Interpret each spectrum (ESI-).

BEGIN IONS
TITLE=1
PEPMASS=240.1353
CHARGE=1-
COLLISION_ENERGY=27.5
58.0410 120
82.0409 369 C3H4N3-
101.0244 155 C4H5O3-
110.0244 91 C5H4NO2-
122.0720 127 C6H8N3-
132.0304 46
139.0763 217 C8H11O2-
157.0868 999 C8H13O3-
178.1344 31
198.1126 39
240.1353 879 C11H18N3O3- precursor
END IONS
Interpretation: Composition C11H18N3O3-; not identified further.

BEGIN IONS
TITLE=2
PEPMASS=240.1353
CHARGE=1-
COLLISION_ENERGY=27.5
58.0409 68
71.0501 216 C4H7O-
82.0409 104 C3H4N3-
83.0498 32
87.0450 40 C4H7O2-
110.0249 77 C5H4NO2-
113.0970 45 C7H13O-
135.0562 41 C7H7N2O-
139.0763 72 C8H11O2-
157.0868 999 C8H13O3-
198.1131 75 C10H16NO3-
240.1354 866 C11H18N3O3- precursor
END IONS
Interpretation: Composition C11H18N3O3-; not identified further.

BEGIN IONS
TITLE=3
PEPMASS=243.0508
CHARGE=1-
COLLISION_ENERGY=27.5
83.0502 110 C5H7O-
87.0086 999 C3H3O3-
93.0344 339 C6H5O-
111.0450 134 C6H7O2-
137.0243 317 C7H5O3-
155.0350 57 C7H7O4-
181.0867 33
199.0610 38
243.0508 527 C10H11O7- precursor
END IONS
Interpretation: Ion C10H11O7-, likely [M-H]- of C10H12O7; structure open.
Ranked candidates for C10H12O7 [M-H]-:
  C=C(OC1CC(C(=O)O)=CC(O)C1O)C(=O)O 43%
  CC1(C(=O)O)OC2C=C(C(=O)O)CC(O)C2O1 (in silico) 5%
  C=C(OC1C(O)CC=C(C(=O)O)C1O)C(=O)O 4%
  other 48%

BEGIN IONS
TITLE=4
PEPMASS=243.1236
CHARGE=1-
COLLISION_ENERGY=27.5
99.0086 240 C4H3O3- from *C(=O)CCC(=O)O
125.0966 108 C8H13O-
153.1287 36 C10H17O-
163.1121 144
181.1236 309 C11H17O2-
199.1335 255 C11H19O3-
201.1142 34 C10H17O4-
207.1025 622 C12H15O3-
225.1131 999 C12H17O4-
243.1237 956 C12H19O5- precursor
END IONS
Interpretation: Level 2: 4-Oxododecanedioic acid | C12H20O5 | [M-H]- | O=C(O)CCCCCCCC(=O)CCC(=O)O. Compound class: Organic acids and derivatives / Keto acids and derivatives. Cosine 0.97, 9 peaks.

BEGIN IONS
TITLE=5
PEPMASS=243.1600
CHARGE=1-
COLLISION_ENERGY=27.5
58.0058 30
97.0658 35 C6H9O-
99.0815 601 C6H11O-
111.0814 37 C7H11O-
113.0607 517 C6H9O2-
113.0968 71 C7H13O-
125.0972 42 C8H13O-
127.0764 130 C7H11O2-
128.0845 26
129.0920 814 C7H13O2-
143.1073 65 C8H15O2-
163.1490 201 C12H19-
179.1441 92 C12H19O-
181.1596 202 C12H21O-
197.1556 153 C12H21O2-
199.1708 33 C12H23O2-
225.1492 62 C13H21O3-
243.1599 999 C13H23O4- precursor
END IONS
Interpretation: Composition C13H23O4-; not identified further.

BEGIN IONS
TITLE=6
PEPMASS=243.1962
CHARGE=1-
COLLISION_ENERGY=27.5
197.1908 37 C13H25O-
225.1855 31 C14H25O2-
241.1825 10
243.1963 999 C14H27O3- precursor
END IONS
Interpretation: Composition C14H27O3-; not identified further. Class: Fatty Acyls.

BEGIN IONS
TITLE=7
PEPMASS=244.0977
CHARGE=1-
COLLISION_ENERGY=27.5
82.9088 32
96.0453 44 C5H6NO-
121.0658 58 C8H9O-
147.0445 31
148.0406 105 C8H6NO2-
154.1320 31
160.0404 139 C9H6NO2-
161.0481 999 C9H7NO2-•
173.0481 45
187.0628 56
201.0777 42
201.0937 41
202.0881 396 C12H12NO2-
215.0579 35
226.0859 34
229.0748 136 C13H11NO3-•
244.0984 914 C14H14NO3- precursor
END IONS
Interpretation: Ion C14H14NO3-, likely [M-H]- of C14H15NO3; structure open.

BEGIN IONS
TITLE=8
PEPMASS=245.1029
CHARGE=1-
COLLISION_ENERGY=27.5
59.0138 123 C2H3O2-
75.0086 55 C2H3O3-
123.0810 68 C8H11O-
141.0920 999 C8H13O2-
155.1072 84 C9H15O2-
157.0868 148 C8H13O3-
183.1030 46 C10H15O3-
185.0816 159 C9H13O4-
201.1134 76 C10H17O4-
203.0926 805 C9H15O5-
245.1030 255 C11H17O6- precursor
END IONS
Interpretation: Composition C11H17O6-; not identified further.

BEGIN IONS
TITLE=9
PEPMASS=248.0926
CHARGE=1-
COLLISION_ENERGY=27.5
72.0453 50 C3H6NO-
82.0297 999 C4H4NO-
84.0452 37
91.0552 105 C7H7-
98.0246 99 C4H4NO2-
100.0403 597 C4H6NO2-
119.0501 38
202.0874 192 C12H12NO2-
248.0925 424 C13H14NO4- precursor
END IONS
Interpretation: Composition C13H14NO4-; not identified further.

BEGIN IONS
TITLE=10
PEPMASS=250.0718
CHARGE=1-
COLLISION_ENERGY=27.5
71.0138 116 C3H3O2-
91.0551 61 C7H7-
115.0036 224 C4H3O4-
134.0611 999 C8H8NO-
135.0452 205 C8H7O2-
162.0922 113 C10H12NO-
188.0716 144 C11H10NO2-
206.0824 360 C11H12NO3-
250.0720 424 C12H12NO5- precursor
END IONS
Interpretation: Composition C12H12NO5-; not identified further. Class: Carboxylic acids and derivatives.

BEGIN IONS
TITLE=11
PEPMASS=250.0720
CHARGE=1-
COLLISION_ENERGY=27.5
84.0450 31
93.0344 560 C6H5O-
95.0138 37
100.0400 37
120.0453 74 C7H6NO-
121.0294 999 C7H5O2-
126.0558 43 C6H8NO2-
136.0403 73 C7H6NO2-
150.0557 177 C8H8NO2-
164.0352 325 C8H6NO3-
178.0868 165 C10H12NO2-
188.0713 133 C11H10NO2-
206.0815 406
250.0720 983 C12H12NO5- precursor
END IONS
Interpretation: Ion C12H12NO5-, likely [M-H]- of C12H13NO5; structure open.

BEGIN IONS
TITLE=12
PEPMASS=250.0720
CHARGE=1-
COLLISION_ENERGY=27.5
71.0137 129 C3H3O2-
91.0554 61 C7H7-
115.0035 226 C4H3O4-
134.0611 999 C8H8NO-
135.0452 250 C8H7O2-
162.0922 120 C10H12NO-
188.0718 126 C11H10NO2-
206.0821 346 C11H12NO3-
250.0721 466 C12H12NO5- precursor
END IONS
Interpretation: Composition C12H12NO5-; not identified further. Class: Carboxylic acids and derivatives.

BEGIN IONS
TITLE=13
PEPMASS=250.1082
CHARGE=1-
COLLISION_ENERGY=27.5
82.0297 675 C4H4NO-
85.0294 102 C4H5O2-
100.0403 999 C4H6NO2-
129.0191 51 C5H5O4-
204.1025 157 C12H14NO2-
232.0981 137 C13H14NO3-
250.1083 574 C13H16NO4- precursor
END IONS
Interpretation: Composition C13H16NO4-; not identified further.

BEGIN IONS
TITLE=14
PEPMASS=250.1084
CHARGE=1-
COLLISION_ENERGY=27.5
82.0297 679 C4H4NO-
85.0293 76 C4H5O2-
100.0403 999 C4H6NO2-
129.0195 72 C5H5O4-
204.1028 149 C12H14NO2-
232.0975 129 C13H14NO3-
250.1084 698 C13H16NO4- precursor
END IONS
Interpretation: Composition C13H16NO4-; not identified further.

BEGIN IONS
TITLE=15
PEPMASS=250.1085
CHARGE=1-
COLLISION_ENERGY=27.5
82.0297 702 C4H4NO-
85.0293 87 C4H5O2-
100.0404 999 C4H6NO2-
129.0194 75 C5H5O4-
204.1031 146 C12H14NO2-
232.0978 106 C13H14NO3-
250.1085 580 C13H16NO4- precursor
END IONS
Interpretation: Composition C13H16NO4-; not identified further.

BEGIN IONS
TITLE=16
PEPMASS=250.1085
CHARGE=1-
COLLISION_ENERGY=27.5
133.0293 78 C8H5O2-
134.0373 207 C8H6O2-•
135.0450 142 C8H7O2-
137.0243 41 C7H5O3-
161.0243 346 C9H5O3-
178.0269 34
179.0349 112 C9H7O4-
250.1084 999 C13H16NO4- precursor
END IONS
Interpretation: Composition C13H16NO4-; not identified further. Class: Cinnamic acids and derivatives.

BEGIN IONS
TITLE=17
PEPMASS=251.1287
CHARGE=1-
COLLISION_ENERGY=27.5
72.9930 98 C2HO3-
75.0086 50 C2H3O3-
87.0088 22 C3H3O3-
111.0816 12
121.0661 36 C8H9O-
136.0528 275 C8H8O2-•
138.0691 13
147.0454 13
149.0972 329 C10H13O-
163.1127 91 C11H15O-
164.0471 14
175.1129 14 C12H15O-
177.1283 54 C12H17O-
179.1434 36
189.1287 41 C13H17O-
205.1235 196 C13H17O2-
233.1181 79 C14H17O3-
251.1289 999 C14H19O4- precursor
END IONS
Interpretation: Composition C14H19O4-; not identified further.

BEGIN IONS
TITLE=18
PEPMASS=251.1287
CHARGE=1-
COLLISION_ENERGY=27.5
72.9930 91 C2HO3-
75.0086 20 C2H3O3-
87.0086 14 C3H3O3-
93.0342 15 C6H5O-
100.0403 25
111.0814 13
136.0529 310 C8H8O2-•
148.0531 20
149.0972 329 C10H13O-
161.0970 17 C11H13O-
163.1129 92 C11H15O-
164.0474 17
177.1288 60 C12H17O-
189.1286 14 C13H17O-
205.1237 202 C13H17O2-
207.1388 23 C13H19O2-
233.1186 86 C14H17O3-
251.1291 999 C14H19O4- precursor
END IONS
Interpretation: Composition C14H19O4-; not identified further.

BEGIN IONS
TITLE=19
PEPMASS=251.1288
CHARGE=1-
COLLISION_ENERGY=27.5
59.0137 40 C2H3O2-
96.1101 18
96.1173 19
97.0292 33 C5H5O2-
110.0370 140 C6H6O2-•
123.0452 21 C7H7O2-
136.0530 28
142.0270 44
207.1389 335 C13H19O2-
233.1180 504 C14H17O3-
251.1288 999 C14H19O4- precursor
END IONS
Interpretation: Composition C14H19O4-; not identified further.

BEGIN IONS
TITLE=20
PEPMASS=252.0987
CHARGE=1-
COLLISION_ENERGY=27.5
58.0409 292
71.0137 722 C3H3O2-
88.0402 224 C3H6NO2-
93.0344 352 C6H5O-
97.0294 891 C5H5O2-
114.0194 208 C4H4NO3-
115.0034 220 C4H3O4-
122.0974 108 C8H12N-
125.0607 825 C7H9O2-
132.0302 740 C4H6NO4-
136.0402 429 C7H6NO2-
137.0242 249 C7H5O3-
147.0927 113 C9H11N2-
149.0605 125 C9H9O2-
166.0870 214 C9H12NO2-
169.0502 141 C8H9O4-
208.1091 999 C10H14N3O2-
252.0991 374 C11H14N3O4- precursor
END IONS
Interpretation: Ion C11H14N3O4-, likely [M-H]- of C11H15N3O4; structure open.
Ranked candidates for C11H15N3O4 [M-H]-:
  CC1=CC(CC(C(=O)O)C2CN=C(N)N2)OC1=O 43%
  CC1CC2C3N=C(N)NC24C(O3)C(=O)OC1C4O 4%
  other 53%

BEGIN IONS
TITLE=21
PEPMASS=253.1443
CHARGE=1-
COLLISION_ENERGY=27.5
209.1546 999 C13H21O2-
253.1437 54 C14H21O4- precursor
END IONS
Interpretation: Composition C14H21O4-; not identified further.

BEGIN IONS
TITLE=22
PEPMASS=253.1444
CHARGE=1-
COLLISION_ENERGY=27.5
59.0138 100 C2H3O2-
80.0267 42
81.0344 32
83.0502 40 C5H7O-
84.0215 69
191.1442 124 C13H19O-
235.1339 999 C14H19O3-
253.1427 57 C14H21O4- precursor
END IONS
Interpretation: Composition C14H21O4-; not identified further. Class: Fatty Acyls.

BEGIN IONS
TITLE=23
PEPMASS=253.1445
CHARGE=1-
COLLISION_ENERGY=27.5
55.0188 14 C3H3O-
59.0137 68 C2H3O2-
83.0138 49 C4H3O2-
87.0087 8 C3H3O3-
99.0816 8 C6H11O-
101.0608 112 C5H9O2-
125.0967 8 C8H13O-
129.0556 128 C6H9O3-
142.9983 82
146.0610 8
167.0714 9 C9H11O3-
168.0788 75 C9H12O3-•
181.0505 70 C9H9O4-
196.0744 10
209.1551 49 C13H21O2-
225.1496 96 C13H21O3-
235.1335 25 C14H19O3-
253.1445 999 C14H21O4- precursor
END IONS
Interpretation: Composition C14H21O4-; not identified further.

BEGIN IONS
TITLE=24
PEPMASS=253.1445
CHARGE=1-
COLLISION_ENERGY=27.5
58.0059 61
59.0138 129 C2H3O2-
71.0138 20 C3H3O2-
73.0294 20 C3H5O2-
83.0502 16 C5H7O-
84.0216 25
101.0243 11
153.1286 21 C10H17O-
181.1598 57 C12H21O-
191.1448 21 C13H19O-
207.1390 12
209.1543 17 C13H21O2-
225.1496 341 C13H21O3-
235.1334 106
253.1445 999 C14H21O4- precursor
END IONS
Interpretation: Composition C14H21O4-; not identified further.

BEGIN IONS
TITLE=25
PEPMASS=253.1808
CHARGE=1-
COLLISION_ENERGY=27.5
59.0136 11 C2H3O2-
109.0658 30 C7H9O-
125.0968 51 C8H13O-
171.1387 5 C10H19O2-
209.1909 20 C14H25O-
253.1808 999 C15H25O3- precursor
END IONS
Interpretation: Ion C15H25O3-, likely [M-H]- of C15H26O3; structure open.

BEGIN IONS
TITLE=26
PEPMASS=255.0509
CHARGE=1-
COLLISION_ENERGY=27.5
87.0087 193 C3H3O3-
123.0451 999 C7H7O2-
149.0606 198 C9H9O2-
165.0553 185 C9H9O3-
167.0344 92 C8H7O4-
193.0505 167 C10H9O4-
195.0298 221 C9H7O5-
255.0510 597 C11H11O7- precursor
END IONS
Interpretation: Composition C11H11O7-; not identified further.

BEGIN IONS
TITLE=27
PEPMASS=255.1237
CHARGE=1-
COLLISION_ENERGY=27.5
57.0344 124 C3H5O-
59.0138 98 C2H3O2-
73.0292 41 C3H5O2-
83.0501 89 C5H7O-
167.1437 80 C11H19O-
193.1237 39
211.1339 999 C12H19O3-
255.1242 145 C13H19O5- precursor
END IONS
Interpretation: Ion C13H19O5-, likely [M-H]- of C13H20O5; structure open.

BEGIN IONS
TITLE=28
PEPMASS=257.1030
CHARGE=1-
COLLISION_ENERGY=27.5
59.0138 213 C2H3O2-
125.0970 482 C8H13O-
135.0812 46 C9H11O-
153.0919 587 C9H13O2-
171.1024 646 C9H15O3-
197.0818 239 C10H13O4-
215.0924 999 C10H15O5-
257.1039 210 C12H17O6- precursor
END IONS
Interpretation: Composition C12H17O6-; not identified further.

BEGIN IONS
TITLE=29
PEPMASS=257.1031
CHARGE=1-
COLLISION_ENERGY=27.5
59.0137 268 C2H3O2-
125.0971 521 C8H13O-
135.0812 109 C9H11O-
153.0921 728 C9H13O2-
159.0928 41
171.1026 679 C9H15O3-
197.0819 369 C10H13O4-
215.0926 999 C10H15O5-
257.1030 252 C12H17O6- precursor
END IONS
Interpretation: Composition C12H17O6-; not identified further.

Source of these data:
Organism listed for the study: Selaginella moellendorffii
MS platform: Q Exactive
Dataset: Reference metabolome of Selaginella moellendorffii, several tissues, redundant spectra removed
